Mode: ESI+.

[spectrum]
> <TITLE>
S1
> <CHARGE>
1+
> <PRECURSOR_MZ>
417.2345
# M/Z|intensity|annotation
55.0546|6|C4H7+
60.0447|8|C2H6NO+
70.0652|100|C4H8N+
72.0808|74|C4H10N+
74.0601|11|C3H8NO+
84.0444|12|C4H6NO+
84.0808|6|C5H10N+
86.0964|93|C5H12N+
102.0550|6|C4H8NO2+
116.0706|26|C5H10NO2+
129.1022|7|C6H13N2O+
143.1179|10|C7H15N2O+
171.1128|7|C8H15N2O2+
173.1285|15|C8H17N2O2+
201.1236|15|C9H17N2O3+
217.1183|15|C9H17N2O4+
229.1548|44|C11H21N2O3+
247.1295|7|C10H19N2O5+
Assignment: Likely formula C18H32N4O7 ([M+H]+, ion C18H33N4O7+). Elutes at 2.2 min.

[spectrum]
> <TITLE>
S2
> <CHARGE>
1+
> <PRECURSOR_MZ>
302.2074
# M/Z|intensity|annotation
55.0546|4|
69.0700|6|C5H9+
70.0652|7|C4H8N+
72.0808|81|C4H10N+
84.0807|3|
86.0964|100|C5H12N+
118.0862|5|C5H12NO2+
132.1018|6|C6H14NO2+
143.1178|49|C7H15N2O+
157.1335|25|C8H17N2O+
171.1127|25|C8H15N2O2+
185.1284|20|C9H17N2O2+
185.1645|6|C10H21N2O+
189.1233|8|C8H17N2O3+
199.1804|4|C11H23N2O+
203.1388|3|
213.1596|4|
227.1752|2|
Assignment: Likely formula C14H27N3O4 ([M+H]+, ion C14H28N3O4+). Elutes at 2.2 min.
Chance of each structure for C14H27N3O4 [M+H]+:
  17% Ala-Val-Ile, CCC(C)C(NC(=O)C(NC(=O)C(C)N)C(C)C)C(=O)O
  12% Ala-Val-Leu, CC(C)CC(NC(=O)C(NC(=O)C(C)N)C(C)C)C(=O)O
  71% other

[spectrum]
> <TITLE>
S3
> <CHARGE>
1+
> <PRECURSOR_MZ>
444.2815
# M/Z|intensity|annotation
70.0652|65|C4H8N+
72.0808|100|C4H10N+
74.0601|8|C3H8NO+
84.0444|11|C4H6NO+
84.0808|6|C5H10N+
86.0964|49|C5H12N+
101.0710|7|C4H9N2O+
116.0706|12|C5H10NO2+
118.0862|13|C5H12NO2+
129.0658|7|C5H9N2O2+
129.1022|11|C6H13N2O+
171.1492|23|C9H19N2O+
175.1077|8|C7H15N2O3+
199.1441|17|C10H19N2O2+
217.1182|8|C9H17N2O4+
229.1548|8|C11H21N2O3+
246.1448|18|C10H20N3O4+
270.1812|6|C13H24N3O3+
Assignment: Likely formula C20H37N5O6 ([M+H]+, ion C20H38N5O6+). Elutes at 2.2 min.
Chance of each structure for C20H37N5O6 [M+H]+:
  17% CC(NC(=O)C(NC(=O)C(N)C(C)C)C(C)C)C(=O)NCC(=O)NC(C(=O)O)C(C)C (in silico)
  83% other

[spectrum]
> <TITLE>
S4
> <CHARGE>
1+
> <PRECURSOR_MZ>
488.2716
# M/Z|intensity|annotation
70.0652|33|C4H8N+
72.0808|60|C4H10N+
83.0603|5|C4H7N2+
84.0444|27|C4H6NO+
86.0964|100|C5H12N+
101.0709|8|C4H9N2O+
102.0550|9|C4H8NO2+
129.0658|5|C5H9N2O2+
130.0499|5|C5H8NO3+
143.1179|8|C7H15N2O+
147.0763|6|C5H11N2O3+
171.1128|7|C8H15N2O2+
187.1077|6|C8H15N2O3+
228.1342|6|C10H18N3O3+
229.1180|6|C10H17N2O4+
242.1497|9|C11H20N3O3+
243.1333|6|C11H19N2O4+
357.1763|6|C15H25N4O6+
Assignment: Likely formula C21H37N5O8 ([M+H]+, ion C21H38N5O8+). Elutes at 2.2 min.

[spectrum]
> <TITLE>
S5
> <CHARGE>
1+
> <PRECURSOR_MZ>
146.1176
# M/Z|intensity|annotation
69.0699|6|C5H9+ (C2H7NO2 lost)
72.0808|3|
84.0808|1|
86.0964|100|C5H12N+ (C2H4O2 lost)
91.0543|2|
100.0219|1|
100.0758|1|
118.0651|11|
128.0495|2|
146.1178|2|precursor
Assignment: Composition C7H16NO2+; not identified further. Likely class: Carboxylic acids and derivatives. Elutes at 2.2 min.

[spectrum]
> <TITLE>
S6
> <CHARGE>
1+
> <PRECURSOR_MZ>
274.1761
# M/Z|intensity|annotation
55.0546|9|C4H7+
60.0447|7|C2H6NO+
70.0652|25|C4H8N+
72.0808|100|C4H10N+
74.0601|7|C3H8NO+
83.0604|9|C4H7N2+
84.0444|18|C4H6NO+
84.0808|29|C5H10N+
86.0964|52|C5H12N+
115.0866|12|C5H11N2O+
118.0863|10|C5H12NO2+
129.1022|26|C6H13N2O+
132.1019|8|C6H14NO2+
143.0816|9|C6H11N2O2+
146.1176|7|C7H16NO2+
157.0972|13|C7H13N2O2+
175.1080|9|C7H15N2O3+ (C5H9NO lost)
256.1657|10|C12H22N3O3+ (H2O lost)
Assignment: Likely formula C12H23N3O4 ([M+H]+, ion C12H24N3O4+). Elutes at 2.2 min.

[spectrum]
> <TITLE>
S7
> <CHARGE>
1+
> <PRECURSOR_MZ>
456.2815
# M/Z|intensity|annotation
69.0700|5|C5H9+
70.0652|100|C4H8N+
72.0808|17|C4H10N+
83.0603|3|
84.0444|11|C4H6NO+
86.0964|82|C5H12N+
101.0709|5|C4H9N2O+
110.0713|4|C5H8N3+
116.0705|6|C5H10NO2+
131.1179|8|C6H15N2O+
169.1334|3|
215.1390|63|C10H19N2O3+
225.1232|4|
229.1546|6|C11H21N2O3+
230.1135|11|C9H16N3O4+
242.1498|15|C11H20N3O3+
244.1292|3|
341.2186|3|
Assignment: Likely formula C21H37N5O6 ([M+H]+, ion C21H38N5O6+). Likely class: Polypeptides. Elutes at 2.2 min.
Chance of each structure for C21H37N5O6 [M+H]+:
  18% CCC(C)C(N)C(=O)NC(CCC(N)=O)C(=O)N1CCCC1C(=O)NC(C(=O)O)C(C)C (in silico)
  82% other

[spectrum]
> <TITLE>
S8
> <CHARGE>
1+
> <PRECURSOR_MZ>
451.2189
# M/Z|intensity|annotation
55.0546|8|C4H7+
70.0652|100|C4H8N+
72.0808|76|C4H10N+
84.0444|27|C4H6NO+
84.0808|8|C5H10N+
86.0964|39|C5H12N+
102.0550|26|C4H8NO2+
110.0713|10|C5H8N3+
120.0808|69|C8H10N+
129.1022|8|C6H13N2O+
136.0758|8|C8H10NO+
157.0972|15|C7H13N2O2+
166.0863|15|C9H12NO2+
187.0715|10|C7H11N2O4+
207.1129|8|C11H15N2O2+
217.1183|41|C9H17N2O4+
277.1184|15|C14H17N2O4+
286.1395|15|C12H20N3O5+
Assignment: Likely formula C21H30N4O7 ([M+H]+, ion C21H31N4O7+). Elutes at 2.2 min.

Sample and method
Sample origin: Mus musculus
Mass spectrometer: Q Exactive
Study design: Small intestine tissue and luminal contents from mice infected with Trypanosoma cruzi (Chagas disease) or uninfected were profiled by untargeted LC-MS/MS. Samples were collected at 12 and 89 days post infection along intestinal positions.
Sample: treatment: Trypanosoma cruzi infection; time: 12 days post infection; method: C8 reverse phase, positive mode, Q Exactive ddMS2; material: small intestine contents
Dataset: Mice GIMap Small-Intestine Positive
